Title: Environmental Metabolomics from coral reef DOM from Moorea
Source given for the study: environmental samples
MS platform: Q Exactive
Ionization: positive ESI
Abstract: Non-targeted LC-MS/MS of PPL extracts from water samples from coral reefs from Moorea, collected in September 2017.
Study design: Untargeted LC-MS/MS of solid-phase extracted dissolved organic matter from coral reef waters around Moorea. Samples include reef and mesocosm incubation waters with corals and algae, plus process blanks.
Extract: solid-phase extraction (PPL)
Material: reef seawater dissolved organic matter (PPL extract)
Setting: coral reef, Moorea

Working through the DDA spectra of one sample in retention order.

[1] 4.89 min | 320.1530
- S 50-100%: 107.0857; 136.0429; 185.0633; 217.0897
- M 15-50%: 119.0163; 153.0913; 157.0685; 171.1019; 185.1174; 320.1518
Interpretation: C14H26NO5S+; most likely C14H25NO5S as [M+H]+. No structure assigned.
Peak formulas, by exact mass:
- 107.0857 C8H11+
- 119.0163 C4H7O2S+
- 136.0429 C4H10NO2S+
- 153.0913 C9H13O2+
- 157.0685 C8H13OS+
- 171.1019 C9H15O3+
- 185.0633 C9H13O2S+
- 185.1174 C10H17O3+
- 217.0897 C10H17O3S+
- 320.1518 precursor

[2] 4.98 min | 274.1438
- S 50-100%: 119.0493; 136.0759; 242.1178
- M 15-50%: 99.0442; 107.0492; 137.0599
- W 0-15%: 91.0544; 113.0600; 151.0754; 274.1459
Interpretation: C16H20NO3+; most likely C16H19NO3 as [M+H]+. No structure assigned.
Peak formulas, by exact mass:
- 91.0544 C7H7+
- 99.0442 C5H7O2+
- 107.0492 C7H7O+
- 113.0600 C6H9O2+
- 119.0493 C8H7O+
- 136.0759 C8H10NO+
- 137.0599 C8H9O2+
- 151.0754 C9H11O2+
- 242.1178 C15H16NO2+ loss of CH4O
- 274.1459 precursor

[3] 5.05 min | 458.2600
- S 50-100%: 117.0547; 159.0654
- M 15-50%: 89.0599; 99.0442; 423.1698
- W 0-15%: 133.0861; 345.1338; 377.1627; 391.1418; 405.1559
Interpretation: C19H40NO11+; most likely C19H36O11 as [M+NH4]+. No structure assigned.
Candidates, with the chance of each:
- COC(=O)CCOCCOCCOCCOCCOCCOCCOCC(=O)OC as [M+NH4]+ 5%
- COC(=O)COCCOCCOCCOCCOCCOCCOCCOC(C)=O as [M+NH4]+ 4%
- NOCCOCCOCCOCCOCCOCCOCCOCCOCCC(=O)O as [M+H]+ 3%
- none of these 88%
Peak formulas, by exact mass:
- 89.0599 C4H9O2+
- 99.0442 C5H7O2+
- 117.0547 C5H9O3+
- 133.0861 C6H13O3+
- 159.0654 C7H11O4+

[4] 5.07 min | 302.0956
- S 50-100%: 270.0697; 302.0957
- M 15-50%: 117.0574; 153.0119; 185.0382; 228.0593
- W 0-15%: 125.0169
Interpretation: C15H16N3O2S+; most likely C15H15N3O2S as [M+H]+. No structure assigned.
Peak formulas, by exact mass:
- 117.0574 C8H7N+•
- 125.0169 C5H5N2S+
- 153.0119 C6H5N2OS+
- 185.0382 C7H9N2O2S+
- 228.0593 C12H10N3S+ loss of C3H6O2
- 270.0697 C14H12N3OS+ loss of CH4O
- 302.0957 precursor

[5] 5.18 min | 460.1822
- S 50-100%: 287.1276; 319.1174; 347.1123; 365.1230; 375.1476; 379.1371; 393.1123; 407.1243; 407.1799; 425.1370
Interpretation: Ion formula C20H30NO11+; adduct and structure open.
Peak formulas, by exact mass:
- 287.1276 C17H19O4+
- 319.1174 C17H19O6+
- 347.1123 C18H19O7+
- 365.1230 C18H21O8+ loss of C2H9NO3
- 407.1799 C17H29NO10+•

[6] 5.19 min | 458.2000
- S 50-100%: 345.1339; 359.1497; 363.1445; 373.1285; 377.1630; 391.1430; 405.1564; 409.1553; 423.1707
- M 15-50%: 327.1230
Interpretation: Unassigned.

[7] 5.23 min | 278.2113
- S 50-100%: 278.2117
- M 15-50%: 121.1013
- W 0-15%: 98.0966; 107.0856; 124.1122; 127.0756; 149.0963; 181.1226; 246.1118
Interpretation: Ion formula C17H28NO2+; adduct and structure open.
Peak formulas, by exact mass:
- 98.0966 C6H12N+
- 107.0856 C8H11+
- 121.1013 C9H13+
- 124.1122 C8H14N+
- 127.0756 C7H11O2+
- 149.0963 C10H13O+
- 181.1226 C11H17O2+ loss of C6H11N
- 278.2117 precursor

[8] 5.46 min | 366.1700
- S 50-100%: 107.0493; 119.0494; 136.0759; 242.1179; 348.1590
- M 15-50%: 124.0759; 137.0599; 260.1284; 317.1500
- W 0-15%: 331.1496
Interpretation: Ion formula C22H24NO4+; adduct and structure open.
Peak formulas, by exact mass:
- 107.0493 C7H7O+
- 119.0494 C8H7O+
- 124.0759 C7H10NO+
- 136.0759 C8H10NO+
- 137.0599 C8H9O2+
- 242.1179 C15H16NO2+
- 260.1284 C15H18NO3+
- 348.1590 C22H22NO3+ loss of H2O

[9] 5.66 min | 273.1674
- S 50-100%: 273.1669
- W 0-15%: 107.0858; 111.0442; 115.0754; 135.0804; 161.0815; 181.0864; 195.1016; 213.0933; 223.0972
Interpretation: C12H26NaO5+; most likely C12H26O5 as [M+Na]+. No structure assigned. Class: Organooxygen compounds. This ion alone may not settle the call.
Peak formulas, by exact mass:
- 107.0858 C8H11+
- 111.0442 C6H7O2+
- 115.0754 C6H11O2+
- 135.0804 C9H11O+
- 161.0815 C7H13O4+
- 273.1669 precursor

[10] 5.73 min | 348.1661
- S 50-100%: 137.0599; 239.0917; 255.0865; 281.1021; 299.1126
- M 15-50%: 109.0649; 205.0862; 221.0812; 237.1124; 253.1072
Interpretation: C15H26NO8+; most likely C15H22O8 as [M+NH4]+. No structure assigned.
Peak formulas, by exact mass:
- 109.0649 C7H9O+
- 137.0599 C8H9O2+
- 205.0862 C12H13O3+
- 221.0812 C12H13O4+
- 237.1124 C13H17O4+
- 239.0917 C12H15O5+
- 253.1072 C13H17O5+ loss of C2H9NO3
- 255.0865 C12H15O6+ loss of C3H11NO2
- 281.1021 C14H17O6+ loss of CH9NO2
- 299.1126 C14H19O7+ loss of CH7NO

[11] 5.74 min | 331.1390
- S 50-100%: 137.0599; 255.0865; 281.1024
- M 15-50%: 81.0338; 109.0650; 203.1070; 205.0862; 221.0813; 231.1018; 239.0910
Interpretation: C15H23O8+; most likely C15H22O8 as [M+H]+. No structure assigned.
Peak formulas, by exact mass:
- 81.0338 C5H5O+
- 109.0650 C7H9O+
- 137.0599 C8H9O2+
- 203.1070 C13H15O2+
- 205.0862 C12H13O3+
- 221.0813 C12H13O4+
- 231.1018 C14H15O3+
- 239.0910 C12H15O5+ loss of C3H8O3
- 255.0865 C12H15O6+ loss of C3H8O2
- 281.1024 C14H17O6+ loss of CH6O2

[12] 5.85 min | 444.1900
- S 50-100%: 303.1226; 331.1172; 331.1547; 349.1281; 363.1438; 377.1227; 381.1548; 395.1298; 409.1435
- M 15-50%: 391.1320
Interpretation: Unassigned.

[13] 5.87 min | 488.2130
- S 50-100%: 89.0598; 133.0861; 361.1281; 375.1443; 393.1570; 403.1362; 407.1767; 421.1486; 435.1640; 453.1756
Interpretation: C22H34NO11+; most likely C22H30O11 as [M+NH4]+. No structure assigned.
Peak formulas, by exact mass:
- 89.0598 C4H9O2+
- 133.0861 C6H13O3+
- 361.1281 C19H21O7+
- 375.1443 C20H23O7+
- 421.1486 C21H25O9+ loss of CH9NO2
- 435.1640 C22H27O9+ loss of 2 H2O + NH3
- 453.1756 C22H29O10+ loss of H2O + NH3

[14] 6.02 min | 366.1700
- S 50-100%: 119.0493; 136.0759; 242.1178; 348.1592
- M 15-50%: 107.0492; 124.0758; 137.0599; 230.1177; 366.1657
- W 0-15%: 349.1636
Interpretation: Ion formula C22H24NO4+; adduct and structure open.
Peak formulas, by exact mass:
- 107.0492 C7H7O+
- 119.0493 C8H7O+
- 124.0758 C7H10NO+
- 136.0759 C8H10NO+
- 137.0599 C8H9O2+
- 230.1177 C14H16NO2+
- 242.1178 C15H16NO2+
- 348.1592 C22H22NO3+ loss of H2O

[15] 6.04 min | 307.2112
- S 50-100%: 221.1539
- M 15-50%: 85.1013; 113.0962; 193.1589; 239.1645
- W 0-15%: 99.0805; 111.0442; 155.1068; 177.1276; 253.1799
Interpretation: Ion formula C15H31O6+; adduct and structure open. This ion alone may not settle the call.
Peak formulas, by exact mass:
- 85.1013 C6H13+
- 99.0805 C6H11O+
- 111.0442 C6H7O2+
- 113.0962 C7H13O+
- 155.1068 C9H15O2+
- 177.1276 C12H17O+
- 193.1589 C13H21O+
- 221.1539 C14H21O2+ loss of CH10O4
- 239.1645 C14H23O3+ loss of CH8O3
- 253.1799 C15H25O3+ loss of 3 H2O

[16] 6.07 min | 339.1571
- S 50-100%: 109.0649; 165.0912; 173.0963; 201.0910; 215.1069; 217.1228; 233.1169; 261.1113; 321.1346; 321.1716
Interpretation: Ion formula C19H24NaO4+; adduct and structure open. This ion alone may not settle the call.
Peak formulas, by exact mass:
- 109.0649 C7H9O+
- 165.0912 C10H13O2+
- 173.0963 C12H13O+
- 201.0910 C13H13O2+
- 215.1069 C14H15O2+
- 217.1228 C14H17O2+
- 233.1169 C14H17O3+

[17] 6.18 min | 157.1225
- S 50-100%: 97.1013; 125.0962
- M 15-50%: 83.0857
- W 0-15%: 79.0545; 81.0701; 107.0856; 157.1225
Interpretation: Ion formula C9H17O2+; adduct and structure open.
Peak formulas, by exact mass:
- 79.0545 C6H7+ loss of C3H10O2
- 81.0701 C6H9+ loss of C3H8O2
- 83.0857 C6H11+ loss of C3H6O2
- 97.1013 C7H13+ loss of C2H4O2
- 107.0856 C8H11+ loss of CH6O2
- 125.0962 C8H13O+ loss of CH4O
- 157.1225 precursor

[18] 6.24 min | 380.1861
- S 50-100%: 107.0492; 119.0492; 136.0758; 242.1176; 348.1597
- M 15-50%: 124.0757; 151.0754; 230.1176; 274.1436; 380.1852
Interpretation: C23H26NO4+; most likely C23H25NO4 as [M+H]+. No structure assigned. Class: Benzene and substituted derivatives.
Peak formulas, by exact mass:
- 107.0492 C7H7O+
- 119.0492 C8H7O+
- 124.0757 C7H10NO+
- 136.0758 C8H10NO+
- 151.0754 C9H11O2+
- 230.1176 C14H16NO2+
- 242.1176 C15H16NO2+
- 274.1436 C16H20NO3+
- 348.1597 C22H22NO3+ loss of CH4O
- 380.1852 precursor

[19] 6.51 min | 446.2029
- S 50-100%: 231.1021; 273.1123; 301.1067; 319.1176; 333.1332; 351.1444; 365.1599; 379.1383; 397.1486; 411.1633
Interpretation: C20H32NO10+; most likely C20H28O10 as [M+NH4]+. No structure assigned.
Peak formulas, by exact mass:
- 231.1021 C14H15O3+
- 301.1067 C17H17O5+
- 319.1176 C17H19O6+
- 333.1332 C18H21O6+
- 351.1444 C18H23O7+ loss of C2H9NO3
- 365.1599 C19H25O7+ loss of CH7NO3
- 379.1383 C19H23O8+ loss of CH9NO2
- 397.1486 C19H25O9+ loss of CH7NO

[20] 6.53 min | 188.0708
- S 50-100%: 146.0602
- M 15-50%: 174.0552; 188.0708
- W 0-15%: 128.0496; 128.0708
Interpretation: Ion formula C11H10NO2+; adduct and structure open.
Peak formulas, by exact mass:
- 128.0496 C9H6N+ loss of C2H4O2
- 146.0602 C9H8NO+ loss of C2H2O
- 174.0552 C10H8NO2+ loss of CH2
- 188.0708 precursor

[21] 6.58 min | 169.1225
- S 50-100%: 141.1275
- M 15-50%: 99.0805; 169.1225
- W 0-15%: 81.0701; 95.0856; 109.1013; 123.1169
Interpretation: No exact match. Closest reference: Safranal, CC1=C(C=O)C(C)(C)CC=C1 ([M+H]+ 151.1117), shifted by +18.0106 (+H2O). That gives C10H17O2+. Suggests water added: a hydrated form, or a less dehydrated ion of the same compound. The link is tentative.
Peak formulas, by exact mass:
- 81.0701 C6H9+ loss of C4H8O2
- 95.0856 C7H11+ loss of C3H6O2
- 99.0805 C6H11O+ loss of C4H6O
- 109.1013 C8H13+ loss of C2H4O2
- 123.1169 C9H15+ loss of CH2O2
- 141.1275 C9H17O+ loss of CO
- 169.1225 precursor

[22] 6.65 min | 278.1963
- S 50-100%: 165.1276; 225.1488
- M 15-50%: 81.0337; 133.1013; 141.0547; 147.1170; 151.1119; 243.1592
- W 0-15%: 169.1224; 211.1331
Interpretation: C13H28NO5+; most likely C13H24O5 as [M+NH4]+. No structure assigned.
Peak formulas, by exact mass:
- 81.0337 C5H5O+
- 133.1013 C10H13+
- 141.0547 C7H9O3+
- 147.1170 C11H15+
- 151.1119 C10H15O+
- 165.1276 C11H17O+
- 169.1224 C10H17O2+
- 211.1331 C12H19O3+ loss of CH9NO2
- 225.1488 C13H21O3+ loss of 2 H2O + NH3
- 243.1592 C13H23O4+ loss of H2O + NH3

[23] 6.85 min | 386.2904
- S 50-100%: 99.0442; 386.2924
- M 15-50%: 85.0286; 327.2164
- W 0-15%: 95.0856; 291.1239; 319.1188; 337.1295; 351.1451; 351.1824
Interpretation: Ion formula C21H40NO5+; adduct and structure open.
Peak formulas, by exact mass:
- 85.0286 C4H5O2+
- 95.0856 C7H11+
- 99.0442 C5H7O2+
- 327.2164 C18H31O5+ loss of C3H9N
- 386.2924 precursor

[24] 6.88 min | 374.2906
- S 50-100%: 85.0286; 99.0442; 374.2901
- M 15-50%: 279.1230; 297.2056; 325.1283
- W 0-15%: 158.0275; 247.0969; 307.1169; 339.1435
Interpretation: Ion formula C20H40NO5+; adduct and structure open.
Peak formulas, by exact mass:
- 85.0286 C4H5O2+
- 99.0442 C5H7O2+
- 297.2056 C17H29O4+ loss of C3H11NO
- 374.2901 precursor

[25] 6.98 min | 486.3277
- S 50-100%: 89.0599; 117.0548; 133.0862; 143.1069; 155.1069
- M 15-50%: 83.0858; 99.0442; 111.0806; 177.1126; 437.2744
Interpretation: C22H48NO10+; most likely C22H44O10 as [M+NH4]+. No structure assigned.
Peak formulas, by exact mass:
- 83.0858 C6H11+
- 89.0599 C4H9O2+
- 99.0442 C5H7O2+
- 111.0806 C7H11O+
- 117.0548 C5H9O3+
- 133.0862 C6H13O3+
- 143.1069 C8H15O2+
- 155.1069 C9H15O2+
- 177.1126 C8H17O4+
- 437.2744 C21H41O9+ loss of CH7NO

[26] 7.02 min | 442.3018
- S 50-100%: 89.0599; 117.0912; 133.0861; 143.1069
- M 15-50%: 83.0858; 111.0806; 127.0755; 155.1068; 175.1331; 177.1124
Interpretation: C20H44NO9+; most likely C20H40O9 as [M+NH4]+. No structure assigned.
Peak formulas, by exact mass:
- 83.0858 C6H11+
- 89.0599 C4H9O2+
- 111.0806 C7H11O+
- 117.0912 C6H13O2+
- 127.0755 C7H11O2+
- 133.0861 C6H13O3+
- 143.1069 C8H15O2+
- 155.1068 C9H15O2+
- 175.1331 C9H19O3+
- 177.1124 C8H17O4+

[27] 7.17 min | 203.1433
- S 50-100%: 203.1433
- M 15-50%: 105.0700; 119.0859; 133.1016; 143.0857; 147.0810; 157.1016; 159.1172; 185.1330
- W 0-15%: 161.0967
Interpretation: Ion formula C14H19O+; adduct and structure open.
Peak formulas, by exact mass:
- 105.0700 C8H9+ loss of C6H10O
- 119.0859 C9H11+ loss of C5H8O
- 133.1016 C10H13+ loss of C4H6O
- 143.0857 C11H11+ loss of C3H8O
- 147.0810 C10H11O+ loss of C4H8
- 157.1016 C12H13+ loss of C2H6O
- 159.1172 C12H15+ loss of C2H4O
- 161.0967 C11H13O+ loss of C3H6
- 185.1330 C14H17+ loss of H2O
- 203.1433 precursor

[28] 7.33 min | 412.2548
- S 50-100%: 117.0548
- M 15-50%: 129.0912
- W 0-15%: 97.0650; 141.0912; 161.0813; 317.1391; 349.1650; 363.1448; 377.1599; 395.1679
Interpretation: C18H38NO9+; most likely C18H34O9 as [M+NH4]+. No structure assigned.
Candidates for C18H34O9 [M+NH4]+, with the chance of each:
- C=CCOCCOCCOCCOCCOCCOCCOCC(=O)OC 9%
- COC(=O)COCCOCCOCCOCCOCCOC1CCCCO1 3%
- none of these 88%
Peak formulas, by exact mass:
- 97.0650 C6H9O+
- 117.0548 C5H9O3+
- 129.0912 C7H13O2+
- 141.0912 C8H13O2+
- 161.0813 C7H13O4+

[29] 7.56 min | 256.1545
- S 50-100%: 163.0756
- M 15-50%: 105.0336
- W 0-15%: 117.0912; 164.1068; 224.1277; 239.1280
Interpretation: Ion formula C13H22NO4+; adduct and structure open.
Peak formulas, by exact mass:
- 105.0336 C7H5O+
- 117.0912 C6H13O2+
- 163.0756 C10H11O2+ loss of C3H11NO2
- 164.1068 C10H14NO+ loss of C3H8O3
- 224.1277 C12H18NO3+ loss of CH4O
- 239.1280 C13H19O4+ loss of NH3

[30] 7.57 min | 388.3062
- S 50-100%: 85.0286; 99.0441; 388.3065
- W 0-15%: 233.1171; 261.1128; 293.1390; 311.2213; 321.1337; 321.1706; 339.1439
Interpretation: Ion formula C21H42NO5+; adduct and structure open.
Peak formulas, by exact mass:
- 85.0286 C4H5O2+
- 99.0441 C5H7O2+
- 311.2213 C18H31O4+ loss of C3H11NO
- 388.3065 precursor

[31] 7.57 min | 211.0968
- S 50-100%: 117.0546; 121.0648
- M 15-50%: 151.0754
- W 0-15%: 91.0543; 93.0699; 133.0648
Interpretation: C11H15O4+; most likely C11H14O4 as [M+H]+. No structure assigned. Class: Phenol ethers.
Peak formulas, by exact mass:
- 91.0543 C7H7+
- 93.0699 C7H9+
- 117.0546 C5H9O3+ loss of C6H6O
- 121.0648 C8H9O+ loss of C3H6O3
- 133.0648 C9H9O+ loss of C2H6O3
- 151.0754 C9H11O2+ loss of C2H4O2

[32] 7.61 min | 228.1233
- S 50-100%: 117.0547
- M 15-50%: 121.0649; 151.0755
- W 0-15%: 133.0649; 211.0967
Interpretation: Ion formula C11H18NO4+; adduct and structure open.
Peak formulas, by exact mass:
- 117.0547 C5H9O3+
- 121.0649 C8H9O+
- 133.0649 C9H9O+ loss of C2H9NO3
- 151.0755 C9H11O2+ loss of C2H7NO2
- 211.0967 C11H15O4+ loss of NH3

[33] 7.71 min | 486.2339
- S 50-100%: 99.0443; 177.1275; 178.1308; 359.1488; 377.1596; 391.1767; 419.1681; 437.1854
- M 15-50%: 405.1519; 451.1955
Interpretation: C23H36NO10+; most likely C23H32O10 as [M+NH4]+. No structure assigned.
Peak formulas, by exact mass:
- 99.0443 C5H7O2+
- 177.1275 C12H17O+
- 359.1488 C20H23O6+
- 377.1596 C20H25O7+
- 391.1767 C21H27O7+ loss of C2H9NO3
- 451.1955 C23H31O9+ loss of H2O + NH3

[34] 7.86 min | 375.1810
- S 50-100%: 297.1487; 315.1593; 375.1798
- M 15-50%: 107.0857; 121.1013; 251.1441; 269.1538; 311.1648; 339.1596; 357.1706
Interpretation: Ion formula C21H27O6+; adduct and structure open.
Peak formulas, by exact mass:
- 107.0857 C8H11+
- 121.1013 C9H13+
- 251.1441 C18H19O+
- 269.1538 C18H21O2+
- 297.1487 C19H21O3+ loss of C2H6O3
- 311.1648 C20H23O3+ loss of CH2O2 + H2O
- 315.1593 C19H23O4+ loss of C2H4O2
- 339.1596 C21H23O4+ loss of 2 H2O
- 357.1706 C21H25O5+ loss of H2O
- 375.1798 precursor

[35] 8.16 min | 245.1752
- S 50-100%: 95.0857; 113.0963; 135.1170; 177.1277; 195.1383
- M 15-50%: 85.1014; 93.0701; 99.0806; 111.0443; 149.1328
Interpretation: C13H25O4+; most likely C13H24O4 as [M+H]+. No structure assigned.
Peak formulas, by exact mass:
- 85.1014 C6H13+
- 93.0701 C7H9+
- 95.0857 C7H11+
- 99.0806 C6H11O+
- 111.0443 C6H7O2+
- 113.0963 C7H13O+
- 135.1170 C10H15+
- 149.1328 C11H17+ loss of C2H8O4
- 177.1277 C12H17O+ loss of CH8O3
- 195.1383 C12H19O2+ loss of CH6O2

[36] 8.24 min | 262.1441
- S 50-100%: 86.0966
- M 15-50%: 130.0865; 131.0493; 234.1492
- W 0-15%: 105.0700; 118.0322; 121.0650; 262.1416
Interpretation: Ion formula C15H20NO3+; adduct and structure open. Class: Carboxylic acids and derivatives.
Peak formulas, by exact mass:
- 86.0966 C5H12N+
- 105.0700 C8H9+
- 121.0650 C8H9O+
- 130.0865 C6H12NO2+
- 131.0493 C9H7O+
- 234.1492 C14H20NO2+ loss of CO
- 262.1416 precursor

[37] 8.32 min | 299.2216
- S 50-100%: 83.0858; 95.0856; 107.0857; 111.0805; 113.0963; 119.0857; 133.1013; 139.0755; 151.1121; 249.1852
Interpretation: C17H31O4+; most likely C17H30O4 as [M+H]+. No structure assigned.
Peak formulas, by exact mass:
- 83.0858 C6H11+
- 95.0856 C7H11+
- 107.0857 C8H11+
- 111.0805 C7H11O+
- 113.0963 C7H13O+
- 119.0857 C9H11+
- 133.1013 C10H13+
- 139.0755 C8H11O2+
- 151.1121 C10H15O+
- 249.1852 C16H25O2+ loss of CH6O2

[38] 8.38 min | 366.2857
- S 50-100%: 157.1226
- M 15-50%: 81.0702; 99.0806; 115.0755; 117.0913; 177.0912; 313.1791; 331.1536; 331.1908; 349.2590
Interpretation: C18H40NO6+; most likely C18H36O6 as [M+NH4]+. No structure assigned.
Peak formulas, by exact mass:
- 81.0702 C6H9+
- 99.0806 C6H11O+
- 115.0755 C6H11O2+
- 117.0913 C6H13O2+
- 157.1226 C9H17O2+
- 177.0912 C11H13O2+
- 349.2590 C18H37O6+ loss of NH3
